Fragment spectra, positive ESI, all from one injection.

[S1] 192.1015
192.1009;100 C11H14NO2+ (precursor)
150.0914;33 C9H12NO+ (C2H2O lost)
134.0595;13 C8H8NO+ (C3H6O lost)
108.0806;11 C7H10N+ (C4H4O2 lost)
149.0823;8
181.0727;8
107.0730;7 C7H9N+•
151.0939;6
174.0923;5
106.0665;4
132.0806;2 C9H10N+ (C2H4O2 lost)
182.0786;2
148.0763;2 C9H10NO+ (C2H4O lost)
122.0603;1 C7H8NO+ (C4H6O lost)
135.0437;1
123.0592;1
144.0445;1
147.0591;1
Assignment: The ion is C11H14NO2+. Likely class: Pyridines and derivatives. Estimated probability 1.00. Elutes at 2.3 min.

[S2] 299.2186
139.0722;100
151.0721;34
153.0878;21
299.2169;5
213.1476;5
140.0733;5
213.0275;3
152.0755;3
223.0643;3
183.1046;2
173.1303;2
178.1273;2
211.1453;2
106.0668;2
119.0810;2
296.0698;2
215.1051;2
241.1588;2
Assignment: Likely formula C13H26N6O2 ([M+H]+, ion C13H27N6O2+). Estimated probability 0.93. Elutes at 4.2 min.
Possible structures for C13H26N6O2 [M+H]+ (probability): 2-N,4-N-bis(butoxymethyl)-1,3,5-triazine-2,4,6-triamine, CCCCOCNc1nc(N)nc(NCOCCCC)n1 (0.42); 2-N,2-N-bis(butoxymethyl)-1,3,5-triazine-2,4,6-triamine, CCCCOCN(COCCCC)c1nc(N)nc(N)n1 (0.22); not listed (0.36)

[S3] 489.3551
489.3571;100 C30H49O5+ (precursor)
187.1477;56 C14H19+
205.1569;49
223.1684;34 C14H23O2+
145.1014;26 C11H13+
175.1470;25
215.1438;20 C15H19O+
107.0853;20 C8H11+
173.1324;18 C13H17+
159.1155;18
247.1692;18 C16H23O2+
133.1008;16 C10H13+
189.1640;16 C14H21+
135.0816;16
233.1488;15
177.1622;15
191.1426;15 C13H19O+
163.1472;15 C12H19+
Assignment: The ion is C30H49O5+. Likely class: Prenol lipids. Estimated probability 1.00. Elutes at 4.2 min.

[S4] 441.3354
283.1696;100 C19H23O2+ (C10H22O lost)
423.3243;40 C29H43O2+ (H2O lost)
269.1537;34 C18H21O2+ (C11H24O lost)
225.1628;29 C17H21+
395.3286;27 C28H43O+ (CH2O2 lost)
209.1297;24
197.1308;24
270.1548;24
145.0994;24
241.1566;24
161.1301;23
284.1735;23
177.0942;21
189.0915;20 C12H13O2+
187.1122;20 C13H15O+
131.0865;19
253.1595;18 C18H21O+ (C11H24O2 lost)
223.1470;18 C17H19+
Assignment: The ion is C29H45O3+. Likely class: Steroids and steroid derivatives. Estimated probability 0.98. Elutes at 4.7 min.

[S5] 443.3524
399.3243;100 C27H43O2+ (C2H4O lost)
287.2021;98
175.1105;80
191.1055;74 C12H15O2+
95.0863;72 C7H11+
443.3537;63 C29H47O3+ (precursor)
133.1018;62 C10H13+
285.1838;60 C19H25O2+ (C10H22O lost)
147.1161;48 C11H15+
381.3114;47
269.1890;45 C19H25O+ (C10H22O2 lost)
173.0958;45 C12H13O+
400.3306;40
145.1014;39 C11H13+
201.1263;36 C14H17O+
187.1131;35
157.1019;34 C12H13+
425.3405;32 C29H45O2+ (H2O lost)
Assignment: The ion is C29H47O3+. Likely class: Steroids and steroid derivatives. Estimated probability 1.00. Elutes at 5.6 min.

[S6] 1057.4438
1057.4434;100
997.4205;26 C46H70NaO22+ (C2H4O2 lost)
998.4291;15 C46H71NaO22+•
937.4050;9
938.4122;7
195.1137;5
436.2545;5
495.2680;5 C37H35O+
357.0619;5
516.3400;4
207.1209;4
315.2176;4 C17H31O5+
343.2702;4
314.1857;3
569.3156;3
938.1475;3
999.4267;3
135.0824;3
Assignment: The ion is C48H74NaO24+. Estimated probability 0.90. Elutes at 5.9 min.

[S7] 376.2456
376.2449;100 C20H35NNaO4+ (precursor)
264.1195;17 C12H19NNaO4+ (C8H16 lost)
184.0757;4
185.1198;4 C13H15N+•
109.0652;3 C7H9O+
255.0330;3
374.3837;3
133.9795;3
138.0676;2 C8H10O2+•
161.0609;2
132.0997;2
151.0990;2 C9H13NO+•
265.1070;2
276.2329;2 C18H30NO+ (C2H5NaO3 lost)
157.1050;2
Assignment: The ion is C20H35NNaO4+. This ion alone may not settle the call. Estimated probability 0.98. Elutes at 6.1 min.

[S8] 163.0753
105.0332;100 C7H5O+ (C3H6O lost)
146.0718;37 C10H10O+•
131.0494;21 C9H7O+ (CH4O lost)
121.0655;20 C8H9O+ (C2H2O lost)
105.0699;19 C8H9+ (C2H2O2 lost)
161.0954;19
145.0644;17 C10H9O+ (H2O lost)
106.0371;16
117.0689;9 C9H9+ (CH2O2 lost)
147.0748;9
133.1022;8
122.0657;6
132.0521;6
115.0527;6
128.0600;5
155.0605;5
141.0677;4
129.0659;4
Assignment: The ion is C10H11O2+. Possibly formed in the source. Estimated probability 1.00. Elutes at 6.2 min.

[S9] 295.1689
105.0696;100 C8H9+ (C12H14O2 lost)
143.0844;76 C11H11+ (C9H12O2 lost)
171.1158;45 C13H15+ (C7H8O2 lost)
131.0849;44 C10H11+ (C10H12O2 lost)
106.0738;21
135.0813;20
186.2201;20
158.1868;18
181.1003;18 C14H13+ (C6H10O2 lost)
199.1109;15 C14H15O+ (C6H8O lost)
129.0704;15 C10H9+ (C10H14O2 lost)
157.0983;15
103.0551;15 C8H7+ (C12H16O2 lost)
171.0747;12
259.1463;10
128.0612;10
155.0861;9 C12H11+ (C8H12O2 lost)
165.1378;9
Assignment: The ion is C20H23O2+. Estimated probability 0.96. Elutes at 6.3 min.

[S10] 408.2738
250.1433;100 C14H20NO3+ (C9H18O2 lost)
191.1051;43
296.1493;38 C15H22NO5+ (C8H16 lost)
278.1398;24 C15H20NO4+ (C8H18O lost)
190.1206;21
408.2758;21 C23H38NO5+ (precursor)
232.1331;19 C14H18NO2+ (C9H20O3 lost)
149.0963;19 C10H13O+
208.1339;16 C12H18NO2+
209.1208;11 C15H15N+•
163.1127;11
251.1499;11
110.1009;8
147.0801;7 C10H11O+
123.0764;7
175.1181;7
236.1325;7
182.1290;5
Assignment: The ion is C23H38NO5+. Estimated probability 0.90. Elutes at 6.4 min.

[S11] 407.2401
407.2393;100 C21H36NaO6+ (precursor)
347.2185;38 C19H32NaO4+ (C2H4O2 lost)
295.1143;25 C13H20NaO6+ (C8H16 lost)
235.0932;22 C11H16NaO4+ (C10H20O2 lost)
167.1057;11 C10H15O2+
348.2224;9
149.0944;8 C8H14NaO+
195.1016;7 C11H15O3+
177.0894;6 C9H14NaO2+
236.0938;5
213.1120;4 C11H17O4+ (C10H19NaO2 lost)
296.1216;3
107.0862;3 C8H11+
234.0836;2
121.1049;2
196.1019;1
159.0813;1
144.0935;1
Assignment: Likely formula C21H36O6 ([M+Na]+, ion C21H36NaO6+). Estimated probability 0.98. Elutes at 6.6 min.

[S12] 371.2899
136.1118;100 C9H14N+
200.1281;84 C10H18NO3+ (C10H21NO lost)
182.1175;53 C10H16NO2+ (C10H23NO2 lost)
155.1069;38 C9H15O2+
137.0953;33 C9H13O+
164.1071;21 C10H14NO+
119.0855;15 C9H11+
137.1137;13
109.1025;12
201.1292;11
95.0877;9
156.1158;8
154.1245;7
121.1036;5
134.0986;5
183.1212;5
108.0782;5
97.0626;4
Assignment: Likely formula C20H35NO4 ([M+NH4]+, ion C20H39N2O4+). Likely class: Fatty Acyls. Estimated probability 0.96. Elutes at 6.9 min.

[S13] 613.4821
613.4809;100 C39H65O5+ (precursor)
335.2576;44 C21H35O3+
261.2207;41 C18H29O+
173.1324;28 C13H17+
147.1165;28 C11H15+
161.1333;27
109.1012;23 C8H13+
259.2036;23
135.1171;23 C10H15+
159.1177;21
95.0865;19
107.0854;19 C8H11+
121.1005;19 C9H13+
595.4683;18
145.1012;18 C11H13+
123.1175;17 C9H15+
149.1322;17 C11H17+
175.1476;16 C13H19+
Assignment: Likely formula C39H64O5 ([M+H]+, ion C39H65O5+). Likely class: Glycerolipids. Estimated probability 0.97. Elutes at 8.3 min.

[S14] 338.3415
338.3419;100 C22H44NO+ (precursor)
135.1170;87 C10H15+
121.1008;61 C9H13+
149.1329;59 C11H17+ (C11H27NO lost)
107.0859;59 C8H11+
321.3162;57 C22H41O+ (NH3 lost)
114.0911;55 C6H12NO+
97.1009;51 C7H13+
111.0804;51 C7H11O+
100.0762;50 C5H10NO+
303.3036;50 C22H39+ (H2O + NH3 lost)
109.1023;44
111.1172;38 C8H15+
97.0652;37 C6H9O+
95.0861;35 C7H11+
128.1067;34 C7H14NO+
163.1479;29 C12H19+ (C10H25NO lost)
142.1224;26 C8H16NO+ (C14H28 lost)
Assignment: The ion is C22H44NO+. Likely class: Fatty Acyls. Estimated probability 1.00. Elutes at 8.4 min.

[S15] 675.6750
338.3409;100 C22H44NO+
321.3143;34 C22H41O+
339.3441;26
303.3038;24 C22H39+
135.1158;10 C10H15+
149.1325;8 C11H17+
322.3167;8
97.1012;7 C7H13+
163.1482;6 C12H19+
114.0914;6 C6H12NO+
226.2153;6 C14H28NO+
142.1213;6
111.1165;5 C8H15+
304.3058;5
121.1001;5
198.1853;5 C12H24NO+
156.1380;5 C9H18NO+
240.2321;5 C15H30NO+
Assignment: The ion is C44H87N2O2+. Estimated probability 1.00. Elutes at 8.4 min.

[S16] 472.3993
106.0490;100 C3H8NO3+
454.3828;16
135.1170;15 C10H15+
95.0839;10
427.3545;8
429.3556;7 C25H49O5+ (C2H5N lost)
147.1207;5
203.1799;5 C15H23+
137.1345;5
455.3962;5
221.0950;5
107.0563;5
153.1656;5
149.1329;5 C11H17+
215.1335;5
436.3959;5
123.1127;4
150.1352;4
Assignment: The ion is C27H54NO5+. Estimated probability 0.99. Elutes at 8.5 min.

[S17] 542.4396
158.0812;100 C7H12NO3+
140.0708;86
176.0921;48 C7H14NO4+
524.4304;42 C31H58NO5+ (H2O lost)
542.4383;41 C31H60NO6+ (precursor)
237.1119;19 C13H17O4+
159.0840;13
141.0541;13 C7H9O3+
128.0702;12
141.0773;10
506.4120;9
177.0909;8 C11H13O2+
525.4301;8
191.1080;6
96.0809;5
156.0630;5
112.0757;5
123.0426;5
Assignment: Best ion formula, uncertain: C31H60NO6+. This ion alone may not settle the call. Estimated probability 0.53. Elutes at 8.5 min.

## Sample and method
Species: Atta texana
Instrument: maXis
This injection: extract: dichloromethane-methanol (2:1); method: C18 reversed phase LC, maXis Q-TOF, ESI positive; setting: fungus garden layer D; material: fungus garden
Study: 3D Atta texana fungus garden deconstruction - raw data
